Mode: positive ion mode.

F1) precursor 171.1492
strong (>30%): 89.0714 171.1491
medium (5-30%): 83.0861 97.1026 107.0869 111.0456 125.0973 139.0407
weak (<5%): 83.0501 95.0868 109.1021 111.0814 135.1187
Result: Ion C9H19N2O+, likely [M+H]+ of C9H18N2O; structure open. Estimated probability 0.91. tR 8 s.
Peak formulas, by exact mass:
  83.0501 C5H7O+ (loss of C4H12N2)
  83.0861 C6H11+ (loss of C3H8N2O)
  89.0714 C3H9N2O+ (loss of C6H10)
  109.1021 C8H13+ (loss of CH6N2O)
  171.1491 precursor
Possible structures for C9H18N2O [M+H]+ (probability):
  3-Cyclohexyl-1,1-dimethylurea, CN(C)C(=O)NC1CCCCC1: 0.25
  1-Cyclohexyl-3-ethylurea, CCNC(=O)NC1CCCCC1: 0.05
  none of these: 0.70

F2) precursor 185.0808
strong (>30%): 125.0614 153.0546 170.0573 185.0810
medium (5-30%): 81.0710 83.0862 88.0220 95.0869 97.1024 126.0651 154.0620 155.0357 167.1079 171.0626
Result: Ion C9H13O4+, likely [M+H]+ of C9H12O4; structure open. Likely class: Phenols. Estimated probability 0.99. tR 9 s.
Peak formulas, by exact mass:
  83.0862 C6H11+
  153.0546 C8H9O3+ (loss of CH4O)
  154.0620 C8H10O3+•
  170.0573 C8H10O4+•
  185.0810 precursor

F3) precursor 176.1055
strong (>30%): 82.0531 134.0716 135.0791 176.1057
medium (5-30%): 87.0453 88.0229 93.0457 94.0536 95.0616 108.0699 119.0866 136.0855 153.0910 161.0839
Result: No confident match or formula. tR 9 s.

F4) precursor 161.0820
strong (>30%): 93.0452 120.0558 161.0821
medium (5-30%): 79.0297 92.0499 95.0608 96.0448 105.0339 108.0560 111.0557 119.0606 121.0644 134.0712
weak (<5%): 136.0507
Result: Ion formula C8H9N4+; adduct and structure open. Estimated probability 0.97. tR 10 s.
Peak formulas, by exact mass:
  79.0297 C4H3N2+ (loss of C4H6N2)
  92.0499 C6H6N+ (loss of C2H3N3)
  93.0452 C5H5N2+ (loss of C3H4N2)
  95.0608 C5H7N2+ (loss of C3H2N2)
  108.0560 C5H6N3+ (loss of C3H3N)
  119.0606 C7H7N2+ (loss of CH2N2)
  120.0558 C6H6N3+ (loss of C2H3N)
  121.0644 C6H7N3+•
  134.0712 C7H8N3+ (loss of HCN)
  161.0821 precursor

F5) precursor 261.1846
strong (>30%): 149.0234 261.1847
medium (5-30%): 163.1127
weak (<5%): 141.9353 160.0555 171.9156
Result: Unassigned. tR 10 s.

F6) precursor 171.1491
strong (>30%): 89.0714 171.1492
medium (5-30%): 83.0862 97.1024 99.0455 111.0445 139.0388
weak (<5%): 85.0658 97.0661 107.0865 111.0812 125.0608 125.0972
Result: Ion C9H19N2O+, likely [M+H]+ of C9H18N2O; structure open. Estimated probability 0.91. tR 14 s.
Peak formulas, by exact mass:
  83.0862 C6H11+ (loss of C3H8N2O)
  89.0714 C3H9N2O+ (loss of C6H10)
  107.0865 C8H11+ (loss of CH8N2O)
  171.1492 precursor
Possible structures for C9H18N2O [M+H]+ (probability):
  3-Cyclohexyl-1,1-dimethylurea, CN(C)C(=O)NC1CCCCC1: 0.25
  1-Cyclohexyl-3-ethylurea, CCNC(=O)NC1CCCCC1: 0.05
  none of these: 0.70

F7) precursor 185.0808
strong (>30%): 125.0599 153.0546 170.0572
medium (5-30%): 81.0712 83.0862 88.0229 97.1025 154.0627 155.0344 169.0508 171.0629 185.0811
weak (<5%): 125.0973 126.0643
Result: Ion C9H13O4+, likely [M+H]+ of C9H12O4; structure open. Likely class: Phenols. Estimated probability 0.98. tR 14 s.
Peak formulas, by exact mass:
  83.0862 C6H11+
  125.0599 C7H9O2+ (loss of C2H4O2)
  153.0546 C8H9O3+ (loss of CH4O)
  154.0627 C8H10O3+•
  155.0344 C7H7O4+ (loss of C2H6)
  170.0572 C8H10O4+•
  185.0811 precursor

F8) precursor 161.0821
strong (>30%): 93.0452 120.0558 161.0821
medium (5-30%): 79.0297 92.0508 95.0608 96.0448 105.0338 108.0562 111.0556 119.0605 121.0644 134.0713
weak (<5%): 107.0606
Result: Ion formula C8H9N4+; adduct and structure open. Estimated probability 0.97. tR 15 s.
Peak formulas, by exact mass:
  79.0297 C4H3N2+ (loss of C4H6N2)
  93.0452 C5H5N2+ (loss of C3H4N2)
  95.0608 C5H7N2+ (loss of C3H2N2)
  107.0606 C6H7N2+ (loss of C2H2N2)
  108.0562 C5H6N3+ (loss of C3H3N)
  119.0605 C7H7N2+ (loss of CH2N2)
  120.0558 C6H6N3+ (loss of C2H3N)
  121.0644 C6H7N3+•
  134.0713 C7H8N3+ (loss of HCN)
  161.0821 precursor

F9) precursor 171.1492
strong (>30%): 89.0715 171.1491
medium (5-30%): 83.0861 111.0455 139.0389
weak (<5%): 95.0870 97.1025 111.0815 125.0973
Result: Ion C9H19N2O+, likely [M+H]+ of C9H18N2O; structure open. Estimated probability 0.91. tR 19 s.
Peak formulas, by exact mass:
  83.0861 C6H11+ (loss of C3H8N2O)
  89.0715 C3H9N2O+ (loss of C6H10)
  171.1491 precursor
Possible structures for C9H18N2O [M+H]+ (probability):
  3-Cyclohexyl-1,1-dimethylurea, CN(C)C(=O)NC1CCCCC1: 0.25
  1-Cyclohexyl-3-ethylurea, CCNC(=O)NC1CCCCC1: 0.05
  none of these: 0.70

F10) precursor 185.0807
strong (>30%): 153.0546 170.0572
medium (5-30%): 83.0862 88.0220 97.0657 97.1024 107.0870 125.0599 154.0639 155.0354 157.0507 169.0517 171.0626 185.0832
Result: Ion C9H13O4+, likely [M+H]+ of C9H12O4; structure open. Estimated probability 0.98. tR 19 s.
Peak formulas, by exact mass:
  83.0862 C6H11+
  97.0657 C6H9O+ (loss of C3H4O3)
  125.0599 C7H9O2+ (loss of C2H4O2)
  153.0546 C8H9O3+ (loss of CH4O)
  170.0572 C8H10O4+•

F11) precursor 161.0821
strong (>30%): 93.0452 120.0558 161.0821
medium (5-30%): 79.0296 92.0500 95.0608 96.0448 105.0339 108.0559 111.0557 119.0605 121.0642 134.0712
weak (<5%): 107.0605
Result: Ion formula C8H9N4+; adduct and structure open. Estimated probability 0.97. tR 21 s.
Peak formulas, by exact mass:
  79.0296 C4H3N2+ (loss of C4H6N2)
  92.0500 C6H6N+ (loss of C2H3N3)
  93.0452 C5H5N2+ (loss of C3H4N2)
  95.0608 C5H7N2+ (loss of C3H2N2)
  107.0605 C6H7N2+ (loss of C2H2N2)
  108.0559 C5H6N3+ (loss of C3H3N)
  119.0605 C7H7N2+ (loss of CH2N2)
  120.0558 C6H6N3+ (loss of C2H3N)
  121.0642 C6H7N3+•
  134.0712 C7H8N3+ (loss of HCN)
  161.0821 precursor

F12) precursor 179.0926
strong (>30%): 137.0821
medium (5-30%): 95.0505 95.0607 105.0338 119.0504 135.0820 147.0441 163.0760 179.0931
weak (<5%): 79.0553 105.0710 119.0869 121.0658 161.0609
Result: Ion formula C8H11N4O+; adduct and structure open. Another ion of the same compound would help confirm this. Estimated probability 0.95. tR 24 s.
Peak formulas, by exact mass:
  95.0607 C5H7N2+ (loss of C3H4N2O)
  137.0821 C6H9N4+ (loss of C2H2O)
  179.0931 precursor

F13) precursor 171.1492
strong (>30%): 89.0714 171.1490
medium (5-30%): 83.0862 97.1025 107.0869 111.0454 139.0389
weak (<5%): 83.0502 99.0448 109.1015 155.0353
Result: Ion C9H19N2O+, likely [M+H]+ of C9H18N2O; structure open. Estimated probability 0.91. tR 24 s.
Peak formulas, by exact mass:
  83.0862 C6H11+ (loss of C3H8N2O)
  89.0714 C3H9N2O+ (loss of C6H10)
  171.1490 precursor
Possible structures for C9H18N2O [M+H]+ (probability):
  3-Cyclohexyl-1,1-dimethylurea, CN(C)C(=O)NC1CCCCC1: 0.25
  1-Cyclohexyl-3-ethylurea, CCNC(=O)NC1CCCCC1: 0.05
  none of these: 0.70

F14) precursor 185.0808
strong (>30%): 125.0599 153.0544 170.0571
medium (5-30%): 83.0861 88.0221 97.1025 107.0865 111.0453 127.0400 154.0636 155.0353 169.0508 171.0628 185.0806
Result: Ion C9H13O4+, likely [M+H]+ of C9H12O4; structure open. Likely class: Phenols. Estimated probability 0.98. tR 25 s.
Peak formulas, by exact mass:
  83.0861 C6H11+
  107.0865 C8H11+ (loss of CH2O4)
  125.0599 C7H9O2+ (loss of C2H4O2)
  127.0400 C6H7O3+ (loss of C3H6O)
  153.0544 C8H9O3+ (loss of CH4O)
  170.0571 C8H10O4+•
  185.0806 precursor

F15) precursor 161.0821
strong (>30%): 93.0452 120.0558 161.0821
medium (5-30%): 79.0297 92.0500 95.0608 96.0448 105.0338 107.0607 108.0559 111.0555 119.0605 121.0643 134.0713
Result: Ion formula C8H9N4+; adduct and structure open. Estimated probability 0.97. tR 26 s.
Peak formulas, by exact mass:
  79.0297 C4H3N2+ (loss of C4H6N2)
  92.0500 C6H6N+ (loss of C2H3N3)
  93.0452 C5H5N2+ (loss of C3H4N2)
  95.0608 C5H7N2+ (loss of C3H2N2)
  107.0607 C6H7N2+ (loss of C2H2N2)
  108.0559 C5H6N3+ (loss of C3H3N)
  119.0605 C7H7N2+ (loss of CH2N2)
  120.0558 C6H6N3+ (loss of C2H3N)
  121.0643 C6H7N3+•
  134.0713 C7H8N3+ (loss of HCN)
  161.0821 precursor

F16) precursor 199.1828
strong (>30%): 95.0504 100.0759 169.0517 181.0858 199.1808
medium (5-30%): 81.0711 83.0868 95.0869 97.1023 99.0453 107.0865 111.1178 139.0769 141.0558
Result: Not annotated. tR 26 s.

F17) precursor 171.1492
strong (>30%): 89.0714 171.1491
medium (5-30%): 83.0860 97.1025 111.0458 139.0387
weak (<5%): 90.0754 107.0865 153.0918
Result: Ion C9H19N2O+, likely [M+H]+ of C9H18N2O; structure open. Estimated probability 0.91. tR 29 s.
Peak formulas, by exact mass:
  83.0860 C6H11+ (loss of C3H8N2O)
  89.0714 C3H9N2O+ (loss of C6H10)
  171.1491 precursor
Possible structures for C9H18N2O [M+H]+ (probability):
  3-Cyclohexyl-1,1-dimethylurea, CN(C)C(=O)NC1CCCCC1: 0.25
  1-Cyclohexyl-3-ethylurea, CCNC(=O)NC1CCCCC1: 0.05
  none of these: 0.70

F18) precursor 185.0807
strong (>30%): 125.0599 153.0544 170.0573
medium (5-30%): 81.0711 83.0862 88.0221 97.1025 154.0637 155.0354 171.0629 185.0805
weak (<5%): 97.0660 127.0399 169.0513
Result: Ion C9H13O4+, likely [M+H]+ of C9H12O4; structure open. Likely class: Phenols. Estimated probability 0.99. tR 30 s.
Peak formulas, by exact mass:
  83.0862 C6H11+
  125.0599 C7H9O2+ (loss of C2H4O2)
  127.0399 C6H7O3+ (loss of C3H6O)
  153.0544 C8H9O3+ (loss of CH4O)
  170.0573 C8H10O4+•
  185.0805 precursor

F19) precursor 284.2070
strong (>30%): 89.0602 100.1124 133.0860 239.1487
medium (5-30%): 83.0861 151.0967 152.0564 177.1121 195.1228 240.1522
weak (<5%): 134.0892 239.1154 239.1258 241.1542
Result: Ion formula C12H30NO6+; adduct and structure open. Likely class: Organooxygen compounds. Estimated probability 0.98. tR 33 s.
Peak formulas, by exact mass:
  83.0861 C6H11+
  89.0602 C4H9O2+
  133.0860 C6H13O3+
  151.0967 C6H15O4+
  152.0564 C4H10NO5+
  195.1228 C8H19O5+ (loss of C4H11NO)
  239.1487 C10H23O6+ (loss of C2H7N)

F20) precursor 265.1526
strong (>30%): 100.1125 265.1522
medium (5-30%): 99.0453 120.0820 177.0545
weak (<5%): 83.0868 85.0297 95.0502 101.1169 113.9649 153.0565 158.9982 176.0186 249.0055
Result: Ion formula C12H22N2NaO3+; adduct and structure open. Another ion of the same compound would help confirm this. Estimated probability 0.97. tR 34 s.
Peak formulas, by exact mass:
  95.0502 C6H7O+
  100.1125 C6H14N+
  265.1522 precursor

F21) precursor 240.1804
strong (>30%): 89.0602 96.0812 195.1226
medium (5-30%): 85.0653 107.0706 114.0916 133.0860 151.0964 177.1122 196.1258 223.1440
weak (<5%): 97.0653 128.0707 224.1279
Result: Ion formula C10H26NO5+; adduct and structure open. Estimated probability 0.99. tR 38 s.
Peak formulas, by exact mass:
  85.0653 C5H9O+
  89.0602 C4H9O2+
  107.0706 C4H11O3+
  151.0964 C6H15O4+ (loss of C4H11NO)
  177.1122 C8H17O4+ (loss of C2H9NO)
  195.1226 C8H19O5+ (loss of C2H7N)

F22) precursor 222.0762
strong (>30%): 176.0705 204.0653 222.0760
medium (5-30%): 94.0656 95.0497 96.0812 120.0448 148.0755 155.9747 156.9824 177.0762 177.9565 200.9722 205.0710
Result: Ion C11H12NO4+, likely [M+H]+ of C11H11NO4; structure open. Likely class: Benzene and substituted derivatives. Estimated probability 0.98. tR 38 s.
Peak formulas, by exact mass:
  94.0656 C6H8N+
  95.0497 C6H7O+
  120.0448 C7H6NO+
  148.0755 C9H10NO+ (loss of C2H2O3)
  176.0705 C10H10NO2+ (loss of CH2O2)
  204.0653 C11H10NO3+ (loss of H2O)
  222.0760 precursor
Possible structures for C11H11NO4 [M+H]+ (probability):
  5-anilino-2,5-dioxopentanoic acid, O=C(CCC(=O)C(=O)O)Nc1ccccc1: 0.18
  none of these: 0.82

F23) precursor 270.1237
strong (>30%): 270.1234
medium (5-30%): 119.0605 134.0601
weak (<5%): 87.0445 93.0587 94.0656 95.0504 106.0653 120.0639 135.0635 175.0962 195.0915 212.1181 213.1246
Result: Ion C15H16N3O2+, likely [M+H]+ of C15H15N3O2; structure open. Estimated probability 0.95. tR 41 s.
Peak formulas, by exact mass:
  87.0445 C4H7O2+
  94.0656 C6H8N+
  106.0653 C7H8N+
  119.0605 C7H7N2+
  134.0601 C8H8NO+
  195.0915 C13H11N2+ (loss of C2H5NO2)
  212.1181 C13H14N3+ (loss of C2H2O2)
  270.1234 precursor

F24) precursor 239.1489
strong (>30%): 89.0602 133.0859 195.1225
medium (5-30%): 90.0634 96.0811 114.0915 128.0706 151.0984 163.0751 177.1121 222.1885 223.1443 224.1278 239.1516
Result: Ion formula C10H23O6+; adduct and structure open. Likely class: Organooxygen compounds. May be an in-source fragment. Estimated probability 0.99. tR 43 s.
Peak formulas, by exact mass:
  89.0602 C4H9O2+
  133.0859 C6H13O3+
  177.1121 C8H17O4+ (loss of C2H6O2)
  195.1225 C8H19O5+ (loss of C2H4O)
  239.1516 precursor

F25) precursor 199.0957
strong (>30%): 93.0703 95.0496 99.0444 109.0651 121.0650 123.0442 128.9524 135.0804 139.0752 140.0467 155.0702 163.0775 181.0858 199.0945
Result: No annotation. tR 43 s.

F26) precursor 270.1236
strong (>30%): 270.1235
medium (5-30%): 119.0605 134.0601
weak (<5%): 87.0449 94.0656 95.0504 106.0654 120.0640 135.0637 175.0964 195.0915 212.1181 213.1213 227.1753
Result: Ion C15H16N3O2+, likely [M+H]+ of C15H15N3O2; structure open. Estimated probability 0.94. tR 46 s.
Peak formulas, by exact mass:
  87.0449 C4H7O2+
  94.0656 C6H8N+
  106.0654 C7H8N+
  119.0605 C7H7N2+
  134.0601 C8H8NO+
  195.0915 C13H11N2+ (loss of C2H5NO2)
  212.1181 C13H14N3+ (loss of C2H2O2)
  270.1235 precursor

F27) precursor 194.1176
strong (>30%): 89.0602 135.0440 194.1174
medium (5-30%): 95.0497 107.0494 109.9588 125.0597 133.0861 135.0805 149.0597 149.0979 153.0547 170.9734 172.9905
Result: Ion formula C11H16NO2+; adduct and structure open. Estimated probability 0.99. tR 48 s.
Peak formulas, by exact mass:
  95.0497 C6H7O+ (loss of C5H9NO)
  107.0494 C7H7O+ (loss of C4H9NO)
  125.0597 C7H9O2+ (loss of C4H7N)
  135.0440 C8H7O2+ (loss of C3H9N)
  135.0805 C9H11O+ (loss of C2H5NO)
  149.0597 C9H9O2+ (loss of C2H7N)
  194.1174 precursor

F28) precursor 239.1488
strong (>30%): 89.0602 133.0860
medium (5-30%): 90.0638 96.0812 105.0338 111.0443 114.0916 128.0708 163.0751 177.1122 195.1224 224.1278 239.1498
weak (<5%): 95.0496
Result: Ion formula C10H23O6+; adduct and structure open. May be an in-source fragment. Estimated probability 0.98. tR 49 s.
Peak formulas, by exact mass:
  89.0602 C4H9O2+
  95.0496 C6H7O+
  105.0338 C7H5O+
  111.0443 C6H7O2+
  133.0860 C6H13O3+
  177.1122 C8H17O4+ (loss of C2H6O2)
  195.1224 C8H19O5+ (loss of C2H4O)
  239.1498 precursor

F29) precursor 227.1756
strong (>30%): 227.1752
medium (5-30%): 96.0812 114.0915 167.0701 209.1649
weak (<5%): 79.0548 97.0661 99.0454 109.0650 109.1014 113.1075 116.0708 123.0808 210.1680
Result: Ion formula C12H23N2O2+; adduct and structure open. Estimated probability 0.99. tR 49 s.
Peak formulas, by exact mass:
  79.0548 C6H7+
  96.0812 C6H10N+
  109.0650 C7H9O+
  109.1014 C8H13+
  113.1075 C6H13N2+
  114.0915 C6H12NO+
  116.0708 C5H10NO2+
  123.0808 C8H11O+
  209.1649 C12H21N2O+ (loss of H2O)
  227.1752 precursor

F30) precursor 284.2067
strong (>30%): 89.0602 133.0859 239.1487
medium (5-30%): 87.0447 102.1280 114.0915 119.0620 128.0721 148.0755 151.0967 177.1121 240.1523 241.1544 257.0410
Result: Ion formula C12H30NO6+; adduct and structure open. Likely class: Organooxygen compounds. Estimated probability 0.98. tR 50 s.
Peak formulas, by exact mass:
  87.0447 C4H7O2+
  89.0602 C4H9O2+
  133.0859 C6H13O3+
  151.0967 C6H15O4+
  239.1487 C10H23O6+ (loss of C2H7N)

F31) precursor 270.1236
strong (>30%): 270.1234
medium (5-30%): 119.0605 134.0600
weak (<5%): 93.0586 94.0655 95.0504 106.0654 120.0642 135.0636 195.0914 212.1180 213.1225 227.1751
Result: Ion C15H16N3O2+, likely [M+H]+ of C15H15N3O2; structure open. Estimated probability 0.95. tR 52 s.
Peak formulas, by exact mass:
  94.0655 C6H8N+
  106.0654 C7H8N+
  119.0605 C7H7N2+
  134.0600 C8H8NO+
  195.0914 C13H11N2+ (loss of C2H5NO2)
  212.1180 C13H14N3+ (loss of C2H2O2)
  270.1234 precursor

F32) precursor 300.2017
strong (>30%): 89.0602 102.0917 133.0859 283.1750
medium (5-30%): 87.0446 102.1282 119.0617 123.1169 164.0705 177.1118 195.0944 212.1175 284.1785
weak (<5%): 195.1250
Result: Ion formula C12H30NO7+; adduct and structure open. Likely class: Organooxygen compounds. Estimated probability 1.00. tR 53 s.
Peak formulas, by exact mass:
  87.0446 C4H7O2+
  89.0602 C4H9O2+
  123.1169 C9H15+
  133.0859 C6H13O3+
  283.1750 C12H27O7+ (loss of NH3)

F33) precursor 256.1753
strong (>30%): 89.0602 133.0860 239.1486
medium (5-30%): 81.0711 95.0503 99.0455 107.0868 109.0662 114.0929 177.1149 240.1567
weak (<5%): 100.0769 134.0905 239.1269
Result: Ion formula C10H26NO6+; adduct and structure open. Another ion of the same compound would help confirm this. Estimated probability 0.94. tR 54 s.
Peak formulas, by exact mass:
  89.0602 C4H9O2+
  133.0860 C6H13O3+
  239.1486 C10H23O6+ (loss of NH3)

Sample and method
Organism listed for the study: Bike
Acquired on: Q Exactive
Study design: The design has no defined comparison groups, and sample sites are only known from plate positions.
Preparation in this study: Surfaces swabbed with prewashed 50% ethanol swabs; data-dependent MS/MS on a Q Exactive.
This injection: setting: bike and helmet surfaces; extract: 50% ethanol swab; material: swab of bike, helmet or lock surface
Title: Wide MS Course Human Habitat Group 1
Repository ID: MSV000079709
